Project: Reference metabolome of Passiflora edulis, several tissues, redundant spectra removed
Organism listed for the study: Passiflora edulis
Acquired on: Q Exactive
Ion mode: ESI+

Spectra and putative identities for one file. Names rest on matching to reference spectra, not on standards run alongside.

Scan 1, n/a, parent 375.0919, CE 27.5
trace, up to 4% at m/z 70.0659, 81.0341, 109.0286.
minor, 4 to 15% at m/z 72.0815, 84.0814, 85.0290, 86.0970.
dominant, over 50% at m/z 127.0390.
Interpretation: C15H19O11+; most likely C15H18O11 as [M+H]+. No structure assigned. (p = 0.96).
Fragment ions: 127.0390 C6H7O3+; 85.0290 C4H5O2+
Candidates for C15H18O11 [M+H]+, with the chance of each: Cc1occc(=O)c1OC1OC(COC(=O)CC(=O)O)C(O)C(O)C1O (in silico) (0.20); something else (0.80)

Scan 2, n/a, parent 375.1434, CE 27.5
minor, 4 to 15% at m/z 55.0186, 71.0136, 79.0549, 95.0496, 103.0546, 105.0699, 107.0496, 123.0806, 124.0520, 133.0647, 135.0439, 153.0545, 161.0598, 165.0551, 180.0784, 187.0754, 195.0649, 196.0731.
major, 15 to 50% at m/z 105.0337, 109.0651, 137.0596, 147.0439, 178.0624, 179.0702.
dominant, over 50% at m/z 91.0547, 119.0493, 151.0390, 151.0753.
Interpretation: C20H23O7+; most likely C20H22O7 as [M+H]+. No structure assigned. (p = 0.88).
Fragment ions: 196.0731 C10H12O4+•; 195.0649 C10H11O4+; 187.0754 C12H11O2+; 179.0702 C10H11O3+; 178.0624 C10H10O3+•; 165.0551 C9H9O3+; 161.0598 C10H9O2+; 153.0545 C8H9O3+; 151.0753 C9H11O2+; 151.0390 C8H7O3+; 147.0439 C9H7O2+; 137.0596 C8H9O2+; 135.0439 C8H7O2+; 133.0647 C9H9O+; 123.0806 C8H11O+; 119.0493 C8H7O+; 109.0651 C7H9O+; 107.0496 C7H7O+; 105.0699 C8H9+; 105.0337 C7H5O+; 103.0546 C8H7+; 95.0496 C6H7O+; 91.0547 C7H7+; 79.0549 C6H7+; 71.0136 C3H3O2+; 55.0186 C3H3O+

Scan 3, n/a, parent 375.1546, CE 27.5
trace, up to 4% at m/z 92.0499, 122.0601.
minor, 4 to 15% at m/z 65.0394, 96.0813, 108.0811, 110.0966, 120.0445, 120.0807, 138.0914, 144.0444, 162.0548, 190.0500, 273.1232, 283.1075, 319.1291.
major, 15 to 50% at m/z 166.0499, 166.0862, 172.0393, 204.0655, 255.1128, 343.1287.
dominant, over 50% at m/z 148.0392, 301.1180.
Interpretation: C19H23N2O6+; most likely C19H22N2O6 as [M+H]+. No structure assigned. (p = 0.84).
Fragment ions: 343.1287 C18H19N2O5+ (CH4O lost); 319.1291 C16H19N2O5+ (C3H4O lost); 301.1180 C16H17N2O4+ (C3H6O2 lost); 283.1075 C16H15N2O3+ (C3H8O3 lost); 273.1232 C15H17N2O3+; 255.1128 C15H15N2O2+; 204.0655 C11H10NO3+; 190.0500 C10H8NO3+; 172.0393 C10H6NO2+; 166.0862 C9H12NO2+; 166.0499 C8H8NO3+; 162.0548 C9H8NO2+; 148.0392 C8H6NO2+; 144.0444 C9H6NO+; 138.0914 C8H12NO+; 120.0807 C8H10N+; 120.0445 C7H6NO+; 110.0966 C7H12N+; 108.0811 C7H10N+; 96.0813 C6H10N+; 65.0394 C5H5+

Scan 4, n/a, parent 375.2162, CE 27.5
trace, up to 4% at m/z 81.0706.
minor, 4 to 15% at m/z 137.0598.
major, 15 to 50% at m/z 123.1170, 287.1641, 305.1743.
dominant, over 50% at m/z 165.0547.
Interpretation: C22H31O5+; most likely C22H30O5 as [M+H]+. No structure assigned. (p = 0.94).
Fragment ions: 287.1641 C18H23O3+ (C4H8O2 lost); 165.0547 C9H9O3+; 137.0598 C8H9O2+; 123.1170 C9H15+

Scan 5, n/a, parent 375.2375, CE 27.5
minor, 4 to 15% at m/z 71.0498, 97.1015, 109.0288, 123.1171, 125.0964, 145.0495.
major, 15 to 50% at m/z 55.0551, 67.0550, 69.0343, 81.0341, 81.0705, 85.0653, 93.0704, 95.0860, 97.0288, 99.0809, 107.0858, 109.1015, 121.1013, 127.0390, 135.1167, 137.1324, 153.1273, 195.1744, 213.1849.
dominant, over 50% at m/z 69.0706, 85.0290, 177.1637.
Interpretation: Ion formula C19H35O7+; adduct and structure open. (p = 1.00).
Fragment ions: 213.1849 C13H25O2+; 195.1744 C13H23O+; 177.1637 C13H21+; 153.1273 C10H17O+; 145.0495 C6H9O4+; 137.1324 C10H17+; 135.1167 C10H15+; 127.0390 C6H7O3+; 125.0964 C8H13O+; 123.1171 C9H15+; 121.1013 C9H13+; 109.1015 C8H13+; 109.0288 C6H5O2+; 107.0858 C8H11+; 99.0809 C6H11O+; 97.1015 C7H13+; 97.0288 C5H5O2+; 95.0860 C7H11+; 93.0704 C7H9+; 85.0653 C5H9O+; 85.0290 C4H5O2+; 81.0705 C6H9+; 81.0341 C5H5O+; 71.0498 C4H7O+; 69.0706 C5H9+; 69.0343 C4H5O+; 67.0550 C5H7+; 55.0551 C4H7+

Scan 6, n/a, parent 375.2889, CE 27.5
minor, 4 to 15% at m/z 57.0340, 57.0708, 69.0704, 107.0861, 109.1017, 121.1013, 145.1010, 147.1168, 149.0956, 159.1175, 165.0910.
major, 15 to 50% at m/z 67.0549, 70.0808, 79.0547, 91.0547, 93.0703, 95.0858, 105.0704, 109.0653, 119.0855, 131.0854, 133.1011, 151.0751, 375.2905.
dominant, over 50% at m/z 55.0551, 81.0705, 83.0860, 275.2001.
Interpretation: Ion formula C24H39O3+; adduct and structure open. (p = 0.99).
Fragment ions: 375.2905 C24H39O3+ precursor; 165.0910 C10H13O2+; 159.1175 C12H15+; 151.0751 C9H11O2+; 149.0956 C10H13O+; 147.1168 C11H15+; 145.1010 C11H13+; 133.1011 C10H13+; 131.0854 C10H11+; 121.1013 C9H13+; 119.0855 C9H11+; 109.1017 C8H13+; 109.0653 C7H9O+; 107.0861 C8H11+; 105.0704 C8H9+; 95.0858 C7H11+; 93.0703 C7H9+; 91.0547 C7H7+; 83.0860 C6H11+; 81.0705 C6H9+; 79.0547 C6H7+; 69.0704 C5H9+; 67.0549 C5H7+; 57.0708 C4H9+; 57.0340 C3H5O+; 55.0551 C4H7+

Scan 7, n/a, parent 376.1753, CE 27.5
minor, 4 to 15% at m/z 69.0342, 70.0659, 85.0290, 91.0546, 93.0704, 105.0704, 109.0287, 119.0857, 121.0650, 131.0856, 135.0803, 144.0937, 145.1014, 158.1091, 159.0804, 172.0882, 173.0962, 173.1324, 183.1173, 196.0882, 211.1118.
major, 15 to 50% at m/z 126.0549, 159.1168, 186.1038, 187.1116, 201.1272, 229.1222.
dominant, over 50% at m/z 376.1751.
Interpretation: Ion formula C20H26NO6+; adduct and structure open. (p = 0.98).
Fragment ions: 376.1751 C20H26NO6+ precursor; 229.1222 C15H17O2+; 211.1118 C15H15O+; 201.1272 C14H17O+; 196.0882 C14H12O+•; 187.1116 C13H15O+; 186.1038 C13H14O+•; 183.1173 C14H15+; 173.1324 C13H17+; 173.0962 C12H13O+; 172.0882 C12H12O+•; 159.1168 C12H15+; 159.0804 C11H11O+; 158.1091 C12H14+•; 145.1014 C11H13+; 135.0803 C9H11O+; 131.0856 C10H11+; 126.0549 C6H8NO2+; 121.0650 C8H9O+; 119.0857 C9H11+; 109.0287 C6H5O2+; 105.0704 C8H9+; 93.0704 C7H9+; 91.0546 C7H7+; 85.0290 C4H5O2+; 70.0659 C4H8N+; 69.0342 C4H5O+

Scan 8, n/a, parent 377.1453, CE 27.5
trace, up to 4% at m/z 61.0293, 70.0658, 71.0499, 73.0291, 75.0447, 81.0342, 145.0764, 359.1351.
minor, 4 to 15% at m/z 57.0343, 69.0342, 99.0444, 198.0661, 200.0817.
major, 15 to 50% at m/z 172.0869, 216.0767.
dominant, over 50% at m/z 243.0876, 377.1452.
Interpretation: Riboflavin, C17H20N4O6, [M+H]+, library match (level 2). SMILES Cc1cc2nc3c(=O)[nH]c(=O)nc-3n(CC(O)C(O)C(O)CO)c2cc1C. Belongs to Pteridines and derivatives.
Fragment ions: 377.1452 C17H21N4O6+ precursor; 359.1351 C17H19N4O5+ (H2O lost); 216.0767 C11H10N3O2+; 200.0817 C11H10N3O+; 198.0661 C11H8N3O+; 172.0869 C10H10N3+; 99.0444 C5H7O2+; 81.0342 C5H5O+; 75.0447 C3H7O2+; 73.0291 C3H5O2+; 71.0499 C4H7O+; 69.0342 C4H5O+; 61.0293 C2H5O2+; 57.0343 C3H5O+

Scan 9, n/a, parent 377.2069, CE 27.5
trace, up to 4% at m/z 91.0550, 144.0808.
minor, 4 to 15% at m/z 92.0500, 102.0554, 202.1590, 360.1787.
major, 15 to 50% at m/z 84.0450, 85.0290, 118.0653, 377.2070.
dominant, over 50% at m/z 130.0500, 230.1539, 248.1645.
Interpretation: C20H29N2O5+; most likely C20H28N2O5 as [M+H]+. No structure assigned. Likely class: Carboxylic acids and derivatives. (p = 0.83).
Fragment ions: 377.2070 C20H29N2O5+ precursor; 248.1645 C15H22NO2+; 230.1539 C15H20NO+; 202.1590 C14H20N+; 130.0500 C5H8NO3+; 118.0653 C8H8N+; 102.0554 C4H8NO2+; 92.0500 C6H6N+; 85.0290 C4H5O2+; 84.0450 C4H6NO+

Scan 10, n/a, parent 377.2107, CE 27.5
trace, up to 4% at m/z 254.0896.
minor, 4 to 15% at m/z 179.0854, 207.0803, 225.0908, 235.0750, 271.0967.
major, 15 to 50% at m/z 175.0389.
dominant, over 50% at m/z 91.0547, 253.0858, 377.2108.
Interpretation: Ion formula C25H29O3+; adduct and structure open. (p = 0.99).
Fragment ions: 377.2108 C25H29O3+ precursor; 253.0858 C16H13O3+; 235.0750 C16H11O2+; 225.0908 C15H13O2+; 207.0803 C15H11O+; 179.0854 C14H11+; 175.0389 C10H7O3+; 91.0547 C7H7+

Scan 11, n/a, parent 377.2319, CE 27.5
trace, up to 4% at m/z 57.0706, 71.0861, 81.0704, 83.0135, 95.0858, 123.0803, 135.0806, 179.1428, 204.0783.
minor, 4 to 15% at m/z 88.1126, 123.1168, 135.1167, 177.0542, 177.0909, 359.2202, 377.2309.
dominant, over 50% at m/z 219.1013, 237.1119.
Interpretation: C22H33O5+; most likely C22H32O5 as [M+H]+. No structure assigned. (p = 0.96).
Fragment ions: 377.2309 C22H33O5+ precursor; 237.1119 C13H17O4+; 219.1013 C13H15O3+; 177.0909 C11H13O2+; 177.0542 C10H9O3+; 135.1167 C10H15+; 123.1168 C9H15+
Candidates for C22H32O5 [M+H]+, with the chance of each: CCC(C)C(=O)c1c(O)c(C)c(O)c2c1OC1(C)CCC(O)C(C)(C)C1C2 (in silico) (0.09); CCC(C)C(=O)c1c(O)c(C)c(O)c2c1OC(C)(CCC=C(C)C)C(O)C2 (0.09); something else (0.82)

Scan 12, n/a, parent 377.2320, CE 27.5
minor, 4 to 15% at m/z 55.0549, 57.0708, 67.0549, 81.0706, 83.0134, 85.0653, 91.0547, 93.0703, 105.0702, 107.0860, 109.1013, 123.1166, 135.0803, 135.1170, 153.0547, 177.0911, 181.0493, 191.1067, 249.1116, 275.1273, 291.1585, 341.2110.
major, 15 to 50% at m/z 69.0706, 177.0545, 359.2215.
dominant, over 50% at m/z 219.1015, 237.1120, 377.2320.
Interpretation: Ion formula C22H33O5+; adduct and structure open. (p = 1.00).
Fragment ions: 377.2320 C22H33O5+ precursor; 359.2215 C22H31O4+ (H2O lost); 341.2110 C22H29O3+ (2 H2O lost); 237.1120 C13H17O4+; 219.1015 C13H15O3+; 191.1067 C12H15O2+; 181.0493 C9H9O4+; 177.0911 C11H13O2+; 177.0545 C10H9O3+; 153.0547 C8H9O3+; 135.1170 C10H15+; 135.0803 C9H11O+; 123.1166 C9H15+; 109.1013 C8H13+; 107.0860 C8H11+; 105.0702 C8H9+; 93.0703 C7H9+; 91.0547 C7H7+; 85.0653 C5H9O+; 83.0134 C4H3O2+; 81.0706 C6H9+; 69.0706 C5H9+; 67.0549 C5H7+; 57.0708 C4H9+; 55.0549 C4H7+

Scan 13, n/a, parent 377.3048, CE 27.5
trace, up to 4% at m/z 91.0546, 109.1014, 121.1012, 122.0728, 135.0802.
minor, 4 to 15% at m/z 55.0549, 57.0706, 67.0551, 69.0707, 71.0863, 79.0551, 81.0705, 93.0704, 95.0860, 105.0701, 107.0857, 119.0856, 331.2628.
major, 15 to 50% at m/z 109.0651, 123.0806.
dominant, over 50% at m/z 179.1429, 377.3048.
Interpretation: C24H41O3+; most likely C24H40O3 as [M+H]+. No structure assigned. Likely class: Fatty Acyls. (p = 0.86).
Fragment ions: 377.3048 C24H41O3+ precursor; 179.1429 C12H19O+; 123.0806 C8H11O+; 119.0856 C9H11+; 109.0651 C7H9O+; 107.0857 C8H11+; 105.0701 C8H9+; 95.0860 C7H11+; 93.0704 C7H9+; 81.0705 C6H9+; 79.0551 C6H7+; 71.0863 C5H11+; 69.0707 C5H9+; 67.0551 C5H7+; 57.0706 C4H9+; 55.0549 C4H7+
Candidates for C24H40O3 [M+H]+, with the chance of each: CCCCCc1oc(C=CCCCCCCCCC(=O)OCC)c(C)c1C (in silico) (0.16); something else (0.84)

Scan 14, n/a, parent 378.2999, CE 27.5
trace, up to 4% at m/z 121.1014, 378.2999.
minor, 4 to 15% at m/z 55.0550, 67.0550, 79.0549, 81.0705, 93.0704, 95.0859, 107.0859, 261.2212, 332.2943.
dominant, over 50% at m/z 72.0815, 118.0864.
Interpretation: Ion formula C23H40NO3+; adduct and structure open. Likely class: Carboxylic acids and derivatives. (p = 1.00).
Fragment ions: 378.2999 C23H40NO3+ precursor; 261.2212 C18H29O+; 118.0864 C5H12NO2+; 107.0859 C8H11+; 95.0859 C7H11+; 93.0704 C7H9+; 81.0705 C6H9+; 79.0549 C6H7+; 72.0815 C4H10N+; 67.0550 C5H7+; 55.0550 C4H7+

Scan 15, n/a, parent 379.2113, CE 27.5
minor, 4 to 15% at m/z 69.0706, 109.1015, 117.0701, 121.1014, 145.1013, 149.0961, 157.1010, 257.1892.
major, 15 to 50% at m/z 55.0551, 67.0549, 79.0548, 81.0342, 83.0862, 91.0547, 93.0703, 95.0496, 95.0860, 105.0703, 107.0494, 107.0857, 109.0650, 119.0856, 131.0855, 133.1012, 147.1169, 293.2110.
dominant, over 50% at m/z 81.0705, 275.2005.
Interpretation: Ion formula C21H31O6+; adduct and structure open. (p = 0.97).
Fragment ions: 293.2110 C18H29O3+ (C3H2O3 lost); 275.2005 C18H27O2+; 157.1010 C12H13+; 149.0961 C10H13O+; 147.1169 C11H15+; 145.1013 C11H13+; 133.1012 C10H13+; 131.0855 C10H11+; 121.1014 C9H13+; 119.0856 C9H11+; 117.0701 C9H9+; 109.1015 C8H13+; 109.0650 C7H9O+; 107.0857 C8H11+; 107.0494 C7H7O+; 105.0703 C8H9+; 95.0860 C7H11+; 95.0496 C6H7O+; 93.0703 C7H9+; 91.0547 C7H7+; 83.0862 C6H11+; 81.0705 C6H9+; 81.0342 C5H5O+; 79.0548 C6H7+; 69.0706 C5H9+; 67.0549 C5H7+; 55.0551 C4H7+

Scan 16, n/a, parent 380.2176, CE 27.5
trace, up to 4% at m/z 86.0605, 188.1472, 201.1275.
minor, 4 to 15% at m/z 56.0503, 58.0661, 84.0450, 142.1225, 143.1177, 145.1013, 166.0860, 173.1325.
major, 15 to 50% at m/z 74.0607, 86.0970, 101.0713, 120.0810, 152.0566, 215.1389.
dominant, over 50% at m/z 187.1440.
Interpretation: C19H30N3O5+; most likely C19H29N3O5 as [M+H]+. No structure assigned. Likely class: Polypeptides. (p = 0.97).
Fragment ions: 215.1389 C10H19N2O3+; 187.1440 C9H19N2O2+; 173.1325 C13H17+; 166.0860 C9H12NO2+; 152.0566 C4H10NO5+; 145.1013 C11H13+; 143.1177 C7H15N2O+; 142.1225 C8H16NO+; 120.0810 C8H10N+; 101.0713 C4H9N2O+; 86.0970 C5H12N+; 84.0450 C4H6NO+; 74.0607 C3H8NO+; 58.0661 C3H8N+; 56.0503 C3H6N+
Candidates for C19H29N3O5 [M+H]+, with the chance of each: Thr-Ile-Phe, CCC(C)C(NC(=O)C(N)C(C)O)C(=O)NC(Cc1ccccc1)C(=O)O (0.44); Thr-Leu-Phe, CC(C)CC(NC(=O)C(N)C(C)O)C(=O)NC(Cc1ccccc1)C(=O)O (0.07); something else (0.49)

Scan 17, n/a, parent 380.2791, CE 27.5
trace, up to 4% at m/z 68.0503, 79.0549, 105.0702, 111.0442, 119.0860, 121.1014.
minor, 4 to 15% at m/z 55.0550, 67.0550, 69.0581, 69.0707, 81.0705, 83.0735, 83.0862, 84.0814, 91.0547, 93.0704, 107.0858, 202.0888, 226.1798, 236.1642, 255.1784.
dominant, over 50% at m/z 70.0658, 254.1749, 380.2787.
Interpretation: Ion formula C22H38NO4+; adduct and structure open. (p = 0.94).
Fragment ions: 380.2787 C22H38NO4+ precursor; 254.1749 C14H24NO3+; 236.1642 C14H22NO2+; 226.1798 C13H24NO2+; 107.0858 C8H11+; 93.0704 C7H9+; 91.0547 C7H7+; 84.0814 C5H10N+; 83.0862 C6H11+; 81.0705 C6H9+; 70.0658 C4H8N+; 69.0707 C5H9+; 67.0550 C5H7+; 55.0550 C4H7+

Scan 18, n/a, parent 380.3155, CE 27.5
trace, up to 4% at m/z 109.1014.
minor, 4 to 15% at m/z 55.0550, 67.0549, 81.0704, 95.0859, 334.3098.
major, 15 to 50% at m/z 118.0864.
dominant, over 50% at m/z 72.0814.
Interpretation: C23H42NO3+; most likely C23H41NO3 as [M+H]+. No structure assigned. Likely class: Carboxylic acids and derivatives. (p = 0.97).
Fragment ions: 118.0864 C5H12NO2+; 95.0859 C7H11+; 81.0704 C6H9+; 72.0814 C4H10N+; 67.0549 C5H7+; 55.0550 C4H7+

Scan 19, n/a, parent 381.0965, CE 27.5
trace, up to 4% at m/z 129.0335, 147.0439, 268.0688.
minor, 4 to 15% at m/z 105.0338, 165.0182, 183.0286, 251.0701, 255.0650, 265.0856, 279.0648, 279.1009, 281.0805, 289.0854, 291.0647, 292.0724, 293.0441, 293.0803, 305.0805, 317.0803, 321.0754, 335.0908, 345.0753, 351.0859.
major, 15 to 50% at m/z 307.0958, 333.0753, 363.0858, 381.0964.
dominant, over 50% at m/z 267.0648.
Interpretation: C21H17O7+; most likely C21H16O7 as [M+H]+. No structure assigned. (p = 0.91).
Fragment ions: 381.0964 C21H17O7+ precursor; 321.0754 C19H13O5+ (C2H4O2 lost); 305.0805 C19H13O4+ (C2H4O3 lost); 293.0441 C17H9O5+ (C4H8O2 lost); 281.0805 C17H13O4+; 279.0648 C17H11O4+; 267.0648 C16H11O4+; 265.0856 C17H13O3+; 255.0650 C15H11O4+; 251.0701 C16H11O3+; 183.0286 C8H7O5+; 165.0182 C8H5O4+; 105.0338 C7H5O+

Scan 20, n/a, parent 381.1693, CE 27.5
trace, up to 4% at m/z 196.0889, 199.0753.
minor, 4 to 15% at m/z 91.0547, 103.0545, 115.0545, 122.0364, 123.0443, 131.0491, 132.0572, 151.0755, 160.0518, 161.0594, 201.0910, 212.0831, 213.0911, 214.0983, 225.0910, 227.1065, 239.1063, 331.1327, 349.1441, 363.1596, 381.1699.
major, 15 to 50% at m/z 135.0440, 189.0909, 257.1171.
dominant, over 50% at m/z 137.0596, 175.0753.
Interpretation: Ion formula C23H25O5+; adduct and structure open. (p = 0.99).
Fragment ions: 381.1699 C23H25O5+ precursor; 363.1596 C23H23O4+ (H2O lost); 349.1441 C22H21O4+ (CH4O lost); 331.1327 C22H19O3+ (CH6O2 lost); 257.1171 C16H17O3+; 239.1063 C16H15O2+; 227.1065 C15H15O2+; 225.0910 C15H13O2+; 213.0911 C14H13O2+; 201.0910 C13H13O2+; 189.0909 C12H13O2+; 175.0753 C11H11O2+; 161.0594 C10H9O2+; 151.0755 C9H11O2+; 137.0596 C8H9O2+; 135.0440 C8H7O2+; 131.0491 C9H7O+; 123.0443 C7H7O2+; 115.0545 C9H7+; 103.0545 C8H7+; 91.0547 C7H7+

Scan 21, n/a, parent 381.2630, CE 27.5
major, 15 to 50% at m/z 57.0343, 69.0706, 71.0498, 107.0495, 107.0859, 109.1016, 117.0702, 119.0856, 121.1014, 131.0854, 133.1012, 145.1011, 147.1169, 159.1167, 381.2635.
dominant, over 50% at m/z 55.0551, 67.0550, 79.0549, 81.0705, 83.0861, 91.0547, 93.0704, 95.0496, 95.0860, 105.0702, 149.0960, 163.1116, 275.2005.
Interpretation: Ion formula C22H37O5+; adduct and structure open. (p = 0.99).
Fragment ions: 381.2635 C22H37O5+ precursor; 275.2005 C18H27O2+; 163.1116 C11H15O+; 159.1167 C12H15+; 149.0960 C10H13O+; 147.1169 C11H15+; 145.1011 C11H13+; 133.1012 C10H13+; 131.0854 C10H11+; 121.1014 C9H13+; 119.0856 C9H11+; 117.0702 C9H9+; 109.1016 C8H13+; 107.0859 C8H11+; 107.0495 C7H7O+; 105.0702 C8H9+; 95.0860 C7H11+; 95.0496 C6H7O+; 93.0704 C7H9+; 91.0547 C7H7+; 83.0861 C6H11+; 81.0705 C6H9+; 79.0549 C6H7+; 71.0498 C4H7O+; 69.0706 C5H9+; 67.0550 C5H7+; 57.0343 C3H5O+; 55.0551 C4H7+

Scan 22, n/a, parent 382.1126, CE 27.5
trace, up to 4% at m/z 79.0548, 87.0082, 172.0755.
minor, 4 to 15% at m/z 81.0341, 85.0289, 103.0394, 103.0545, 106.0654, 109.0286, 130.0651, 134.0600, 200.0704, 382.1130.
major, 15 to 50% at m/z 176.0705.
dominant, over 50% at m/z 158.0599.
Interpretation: C17H20NO9+ fits the precursor and fragments; [M+H]+ of C17H19NO9. Structure not assigned.
Fragment ions: 382.1130 C17H20NO9+ precursor; 200.0704 C12H10NO2+; 176.0705 C10H10NO2+; 158.0599 C10H8NO+; 134.0600 C8H8NO+; 130.0651 C9H8N+; 109.0286 C6H5O2+; 106.0654 C7H8N+; 103.0545 C8H7+; 103.0394 C4H7O3+; 85.0289 C4H5O2+; 81.0341 C5H5O+
